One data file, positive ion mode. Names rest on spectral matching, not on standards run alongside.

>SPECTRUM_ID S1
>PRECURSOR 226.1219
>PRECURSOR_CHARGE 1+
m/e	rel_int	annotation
83.086	2.6
91.054	100.0	C7H7+
148.075	14.6	C9H10NO+ (C6H6 lost)
163.147	2.5
180.174	4.8
181.101	16.4	C14H13+ (CH3NO lost)
208.139	2.4
226.122	47.8	precursor
$$$$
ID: Ion C15H16NO+, likely [M+H]+ of C15H15NO; structure open. Elutes at 470 s.
Ranked candidates for C15H15NO [M+H]+: N,N-dibenzylformamide, O=CN(Cc1ccccc1)Cc1ccccc1, p=35% | N-Benzyl-2-phenylacetamide, O=C(Cc1ccccc1)NCc1ccccc1, p=12% | not listed, p=53%

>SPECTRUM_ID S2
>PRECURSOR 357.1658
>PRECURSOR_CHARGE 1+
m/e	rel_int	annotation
81.069	1.6	C6H9+
89.002	1.2
95.085	2.0	C7H11+
99.044	1.6	C5H7O2+
109.101	1.1
125.096	2.0	C8H13O+
135.117	1.3
145.100	1.1
178.135	1.5
201.161	1.0
227.107	1.2
245.041	1.8	C11H10NaO5+
269.117	1.2
297.112	1.1
297.147	2.4	C19H21O3+ (H5NaO2 lost)
311.199	1.6
325.140	36.9	C18H22NaO4+ (CH4O lost)
329.080	1.1
339.158	2.3
339.193	2.7
339.229	1.9
357.165	100.0	precursor
$$$$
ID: Ion C19H26NaO5+, likely [M+Na]+ of C19H26O5; structure open. Elutes at 477 s.

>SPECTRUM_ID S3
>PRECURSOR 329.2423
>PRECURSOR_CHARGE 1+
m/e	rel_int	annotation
168.138	3.1
227.175	10.2	C12H23N2O2+
243.170	2.1
297.216	100.0	C16H29N2O3+ (CH4O lost)
$$$$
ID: Composition C17H33N2O4+; not identified further. Elutes at 485 s.

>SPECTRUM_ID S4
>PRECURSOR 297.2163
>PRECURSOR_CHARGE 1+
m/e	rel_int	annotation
98.096	4.0	C6H12N+
142.086	4.9	C7H12NO2+
168.138	16.8	C10H18NO+
184.133	1.1
198.148	3.7	C11H20NO2+ (C5H9NO lost)
225.159	6.0	C12H21N2O2+ (C4H8O lost)
227.175	48.8	C12H23N2O2+ (C4H6O lost)
261.184	1.3
269.221	2.5	C15H29N2O2+ (CO lost)
297.216	100.0	precursor
$$$$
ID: Composition C16H29N2O3+; not identified further. Elutes at 485 s.

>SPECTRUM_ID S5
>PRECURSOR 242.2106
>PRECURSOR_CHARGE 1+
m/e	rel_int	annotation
71.049	2.3	C4H7O+
81.069	2.3	C6H9+
83.085	1.8	C6H11+
93.069	1.6	C7H9+
95.085	4.7	C7H11+
97.064	0.6	C6H9O+
97.101	1.2	C7H13+
107.085	1.0	C8H11+
109.101	4.1	C8H13+
111.080	1.0	C7H11O+
114.091	0.6	C6H12NO+
119.085	1.6	C9H11+
123.117	0.8	C9H15+
133.101	2.6	C10H13+
147.116	1.6	C11H15+ (C3H13NO2 lost)
149.132	1.1	C11H17+ (C3H11NO2 lost)
175.148	8.1	C13H19+ (CH9NO2 lost)
192.174	2.5	C13H22N+ (CH6O2 lost)
193.158	2.9	C13H21O+ (CH7NO lost)
210.185	15.2	C13H24NO+ (CH4O lost)
225.184	10.0	C14H25O2+ (NH3 lost)
242.211	100.0	precursor
$$$$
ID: Composition C14H28NO2+; not identified further. Elutes at 494 s.

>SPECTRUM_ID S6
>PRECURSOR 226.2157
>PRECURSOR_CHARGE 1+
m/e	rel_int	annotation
83.085	1.7	C6H11+
95.085	1.0
97.101	1.0
144.138	41.1	C8H18NO+ (C6H10 lost)
163.147	2.0	C12H19+ (C2H9NO lost)
180.173	3.1	C12H22N+ (C2H6O lost)
198.184	1.5
200.189	1.1
226.215	100.0	precursor
$$$$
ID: Composition C14H28NO+; not identified further. Elutes at 545 s.

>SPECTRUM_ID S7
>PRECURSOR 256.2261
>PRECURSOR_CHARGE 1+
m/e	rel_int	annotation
69.069	28.9	C5H9+
81.069	42.3	C6H9+
83.085	41.2	C6H11+
95.085	66.7	C7H11+
97.101	73.2	C7H13+
109.101	49.0	C8H13+
111.116	39.3	C8H15+
121.101	44.3	C9H13+
123.116	38.5	C9H15+
133.101	24.2	C10H13+
135.116	16.4	C10H15+
137.132	22.2	C10H17+
139.111	28.8	C9H15O+
147.116	30.1
151.111	20.2
161.132	18.4	C12H17+ (C3H13NO2 lost)
165.127	21.3
203.179	88.4	C15H23+ (2 H2O + NH3 lost)
221.189	52.7	C15H25O+ (H2O + NH3 lost)
238.216	100.0	C15H28NO+ (H2O lost)
239.200	15.3	C15H27O2+ (NH3 lost)
256.227	66.4	precursor
$$$$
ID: Composition C15H30NO2+; not identified further. Elutes at 549 s.

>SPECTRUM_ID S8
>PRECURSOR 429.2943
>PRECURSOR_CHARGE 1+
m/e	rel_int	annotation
95.086	3.1
107.086	2.4
109.101	3.2
116.107	8.2	C6H14NO+
121.101	2.2
137.096	2.5
142.087	3.0
149.096	2.1
168.138	5.8	C10H18NO+
187.112	2.3
199.181	3.7
210.186	2.8
214.143	19.3	C11H20NO3+
227.175	13.4	C12H23N2O2+
243.144	3.9
243.169	64.0	C12H23N2O3+
261.180	10.8	C12H25N2O4+
297.216	100.0	C16H29N2O3+
327.221	4.8
357.228	4.3
397.258	24.8
411.287	5.6
$$$$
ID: Composition C22H41N2O6+; not identified further. Elutes at 553 s.

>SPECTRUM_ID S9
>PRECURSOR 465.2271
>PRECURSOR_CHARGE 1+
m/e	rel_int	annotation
93.057	3.6
106.065	46.4	C7H8N+
108.080	70.8	C7H10N+
109.101	4.6	C8H13+
121.101	4.1	C9H13+
132.044	38.6	C8H6NO+
135.117	3.7
165.127	3.3
183.927	3.2
193.084	3.7
193.121	3.1
221.115	3.2
225.103	9.1
237.108	3.3
238.215	3.4
239.119	7.1
251.124	4.1
263.162	3.3
291.195	3.5
332.174	25.8	C21H22N3O+
335.185	3.6
358.154	100.0	C22H20N3O2+
$$$$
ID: Ion C29H29N4O2+, likely [M+H]+ of C29H28N4O2; structure open. Likely class: Benzene and substituted derivatives. Elutes at 555 s.
Ranked candidates for C29H28N4O2 [M+H]+: Cc1ccc(NC(=O)Nc2ccc(Cc3ccc(NC(=O)Nc4ccc(C)cc4)cc3)cc2)cc1, p=30% | Cc1cccc(NC(=O)Nc2ccc(Cc3ccc(NC(=O)Nc4cccc(C)c4)cc3)cc2)c1, p=22% | Cc1ccccc1NC(=O)Nc1ccc(Cc2ccc(NC(=O)Nc3ccccc3C)cc2)cc1, p=7% | not listed, p=41%

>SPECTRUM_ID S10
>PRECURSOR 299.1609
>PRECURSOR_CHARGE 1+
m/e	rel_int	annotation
57.070	30.7	C4H9+
71.085	20.6	C5H11+
81.069	32.9	C6H9+
83.085	50.6	C6H11+
95.085	26.6	C7H11+
101.096	52.5	C6H13O+
109.100	46.5	C8H13+
142.130	19.8
143.010	38.5	C2H8O5P+
159.116	22.3	C12H15+
171.116	19.8
197.131	24.5
199.072	86.6	C6H16O5P+
239.142	21.4
239.178	20.9
246.229	21.6
253.194	34.3
254.254	22.7
271.205	21.3
281.154	20.5
281.189	33.8
299.164	100.0	precursor
$$$$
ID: Composition C12H28O6P+; not identified further. Likely class: Organic phosphoric acids and derivatives. Possibly formed in the source. Elutes at 575 s.

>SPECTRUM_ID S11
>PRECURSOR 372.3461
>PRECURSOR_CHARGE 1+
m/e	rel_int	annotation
81.070	44.1	C6H9+
83.085	70.4	C6H11+
85.101	15.5	C6H13+
95.085	33.1	C7H11+
97.101	100.0	C7H13+
109.100	45.8	C8H13+
111.116	61.6	C8H15+
121.100	29.7	C9H13+
123.116	34.3	C9H15+
133.100	20.9	C10H13+
135.116	38.3	C10H15+
147.116	24.7	C11H15+
149.132	30.0	C11H17+
151.111	16.4	C10H15O+
161.131	21.3	C12H17+
175.147	34.7	C13H19+
179.141	15.0
186.132	14.8
193.157	27.2
301.286	49.6
309.315	28.3	C21H41O+ (CH5NO2 lost)
319.298	92.6	C22H39O+ (2 H2O + NH3 lost)
$$$$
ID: Composition C22H46NO3+; not identified further. Elutes at 577 s.

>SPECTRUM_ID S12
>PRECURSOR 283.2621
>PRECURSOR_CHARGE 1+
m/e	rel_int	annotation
69.070	38.3	C5H9+
81.070	68.8	C6H9+
83.085	63.5	C6H11+
89.059	50.4
95.085	76.9	C7H11+
97.064	38.4	C6H9O+
97.101	82.0	C7H13+
109.101	100.0	C8H13+
111.080	48.6	C7H11O+
111.116	48.7	C8H15+
121.101	77.3	C9H13+
123.116	39.3	C9H15+
125.095	46.6	C8H13O+
133.085	54.8
133.100	42.7	C10H13+
135.116	73.3	C10H15+
139.111	45.0	C9H15O+
149.132	60.2	C11H17+
163.148	53.2
247.240	66.7	C18H31+ (2 H2O lost)
265.160	70.5
265.251	43.1	C18H33O+ (H2O lost)
$$$$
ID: Tentative: FA 18:1 (C18H34O2, [M+H]+). Belongs to fatty acid. Elutes at 588 s.

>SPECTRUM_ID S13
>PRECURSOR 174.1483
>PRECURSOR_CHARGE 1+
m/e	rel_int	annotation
57.070	0.6	C4H9+
62.024	0.6	CH4NO2+
118.086	12.7	C5H12NO2+ (C4H8 lost)
174.148	100.0	precursor
$$$$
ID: Composition C9H20NO2+; not identified further. Likely class: Carboxylic acids and derivatives. Elutes at 592 s.
Ranked candidates for C9H16O2 [M+NH4]+: Isobutyl angelate, CC=C(C)C(=O)OCC(C)C, p=30% | not listed, p=70%

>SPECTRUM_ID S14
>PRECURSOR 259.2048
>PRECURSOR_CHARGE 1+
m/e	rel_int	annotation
95.085	2.0	C7H11+
109.101	2.3	C8H13+
133.100	2.2	C10H13+
147.079	2.6	C10H11O+
161.095	3.8	C11H13O+ (C7H14 lost)
173.132	1.9	C13H17+ (C5H10O lost)
175.147	3.3	C13H19+ (C5H8O lost)
189.162	2.1	C14H21+ (C4H6O lost)
199.112	2.6
199.148	2.2	C15H19+ (C3H8O lost)
203.105	2.7
203.142	12.7	C14H19O+ (C4H8 lost)
203.179	2.5	C15H23+ (C3H4O lost)
213.127	1.9
217.120	2.0
231.100	2.2
231.136	2.0
241.085	2.2
241.121	3.6
241.158	3.3
241.193	4.9
259.204	100.0	precursor
$$$$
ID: Composition C18H27O+; not identified further. Elutes at 612 s.

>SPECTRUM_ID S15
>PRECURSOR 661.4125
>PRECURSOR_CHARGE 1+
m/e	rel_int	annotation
222.109	2.9	C10H17NNaO3+
263.136	0.9
277.150	1.4
335.193	1.7	C16H28N2NaO4+
349.208	3.4
435.246	0.8
449.259	0.8
462.255	6.6	C22H37N3NaO6+
463.255	1.5
476.271	8.0	C23H39N3NaO6+
477.277	1.6
478.250	0.6
502.322	0.7
534.312	3.9	C26H45N3NaO7+
535.315	1.4
543.352	2.1	C30H47N4O5+
548.328	5.3	C27H47N3NaO7+
549.328	1.6
589.355	31.4	C29H50N4NaO7+ (C4H8O lost)
590.358	8.4
605.348	1.1
661.412	100.0	precursor
$$$$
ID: Ion C33H58N4NaO8+, likely [M+Na]+ of C33H58N4O8; structure open. Likely class: Peptidomimetics. Elutes at 616 s.
Ranked candidates for C33H58N4O8 [M+Na]+: CC(C)CC1NC(=O)C(C(C)C)NC(=O)CC(C)COC(=O)C(CC(C)C)N(C)C(=O)C(C(C)C)NC(=O)C(C(C)C)OC1=O, p=15% | Sporidesmolide-I, CC(C)CC1N=C(O)C(C(C)C)N=C(O)C(C(C)C)OC(=O)C(CC(C)C)N(C)C(=O)C(C(C)C)N=C(O)C(C(C)C)OC1=O, p=5% | not listed, p=80%

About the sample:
Source given for the study: environmental samples
MS platform: LTQ Orbitrap Elite
Sample: material: sea spray aerosol on filter
Project: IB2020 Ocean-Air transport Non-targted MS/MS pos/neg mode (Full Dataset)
